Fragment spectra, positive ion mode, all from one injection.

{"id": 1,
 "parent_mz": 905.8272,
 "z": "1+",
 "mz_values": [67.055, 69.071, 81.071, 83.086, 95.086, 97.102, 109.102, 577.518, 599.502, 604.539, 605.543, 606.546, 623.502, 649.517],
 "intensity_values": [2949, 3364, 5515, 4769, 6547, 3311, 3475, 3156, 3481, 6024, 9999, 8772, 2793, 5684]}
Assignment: The ion is C56H109N2O6+. This ion alone may not settle the call. Estimated probability 0.97. Eluted at 21.0 min. Energy setting: 27.5.
Annotated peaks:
- 623.502 C36H67N2O6+
- 605.543 C38H71NO4+•
- 599.502 C34H67N2O6+
- 577.518 C32H69N2O6+
- 109.102 C8H13+
- 97.102 C7H13+
- 95.086 C7H11+
- 83.086 C6H11+
- 81.071 C6H9+
- 69.071 C5H9+
- 67.055 C5H7+

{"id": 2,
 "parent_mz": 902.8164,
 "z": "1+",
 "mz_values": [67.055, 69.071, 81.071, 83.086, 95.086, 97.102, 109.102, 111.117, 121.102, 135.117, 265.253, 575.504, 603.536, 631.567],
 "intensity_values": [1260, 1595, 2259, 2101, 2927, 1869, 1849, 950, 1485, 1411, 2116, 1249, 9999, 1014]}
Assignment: Lipid: TG 54:3 (C57H104O6, [M+NH4]+). Only the total of carbons and double bonds is known. Eluted at 21.0 min. Energy setting: 27.5.
Annotated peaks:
- 631.567 C41H75O4+
- 603.536 C39H71O4+
- 575.504 C37H67O4+
- 265.253 C18H33O+
- 135.117 C10H15+
- 121.102 C9H13+
- 111.117 C8H15+
- 109.102 C8H13+
- 97.102 C7H13+
- 95.086 C7H11+
- 83.086 C6H11+
- 81.071 C6H9+
- 69.071 C5H9+
- 67.055 C5H7+

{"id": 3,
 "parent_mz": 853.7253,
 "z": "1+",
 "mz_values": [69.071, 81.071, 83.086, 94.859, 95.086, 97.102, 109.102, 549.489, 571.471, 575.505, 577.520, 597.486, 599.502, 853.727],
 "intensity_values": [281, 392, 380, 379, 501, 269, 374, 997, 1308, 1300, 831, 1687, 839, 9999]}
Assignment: C53H98NaO6+; most likely C53H98O6 as [M+Na]+. No structure assigned. Estimated probability 0.96. Eluted at 21.0 min. Energy setting: 27.5.
Annotated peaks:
- 853.727 precursor
- 599.502 C37H68NaO4+
- 597.486 C37H66NaO4+
- 571.471 C35H64NaO4+
- 109.102 C8H13+
- 97.102 C7H13+
- 95.086 C7H11+
- 83.086 C6H11+
- 81.071 C6H9+
- 69.071 C5H9+

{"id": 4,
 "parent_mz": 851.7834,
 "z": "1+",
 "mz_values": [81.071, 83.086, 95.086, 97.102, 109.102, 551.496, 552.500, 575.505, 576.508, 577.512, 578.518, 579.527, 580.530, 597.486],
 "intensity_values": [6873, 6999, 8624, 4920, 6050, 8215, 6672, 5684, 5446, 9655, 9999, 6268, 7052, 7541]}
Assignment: The ion is C52H103N2O6+. This ion alone may not settle the call. Estimated probability 0.95. Eluted at 21.0 min. Energy setting: 27.5.
Annotated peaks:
- 597.486 C34H65N2O6+
- 580.530 C36H70NO4+
- 578.518 C36H68NO4+
- 552.500 C34H66NO4+
- 109.102 C8H13+
- 97.102 C7H13+
- 95.086 C7H11+
- 83.086 C6H11+
- 81.071 C6H9+

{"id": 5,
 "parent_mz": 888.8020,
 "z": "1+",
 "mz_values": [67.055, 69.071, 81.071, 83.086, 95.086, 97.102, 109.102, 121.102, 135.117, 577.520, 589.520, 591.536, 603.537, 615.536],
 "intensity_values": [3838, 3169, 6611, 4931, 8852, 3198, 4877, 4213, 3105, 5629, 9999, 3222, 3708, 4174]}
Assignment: triacylglycerol; TG 53:3; C56H102O6; [M+NH4]+. Eluted at 21.0 min. Energy setting: 27.5.
Annotated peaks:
- 615.536 C40H71O4+
- 603.537 C39H71O4+
- 591.536 C38H71O4+
- 589.520 C38H69O4+
- 577.520 C37H69O4+
- 135.117 C10H15+
- 121.102 C9H13+
- 109.102 C8H13+
- 97.102 C7H13+
- 95.086 C7H11+
- 83.086 C6H11+
- 81.071 C6H9+
- 69.071 C5H9+
- 67.055 C5H7+

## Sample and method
Sample origin: Homo sapiens
Mass spectrometer: Thermo Q Exactive Orbitrap
Study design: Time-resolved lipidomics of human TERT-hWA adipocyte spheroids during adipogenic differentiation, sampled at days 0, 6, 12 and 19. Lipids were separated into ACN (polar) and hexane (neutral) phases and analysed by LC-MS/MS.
Sample: extract: hexane phase; material: Adipocyte spheroids; time: day 12; method: hexane phase; reversed phase C18; positive mode; strain: TERT-hWA; treatment: adipogenic differentiation cocktail
Data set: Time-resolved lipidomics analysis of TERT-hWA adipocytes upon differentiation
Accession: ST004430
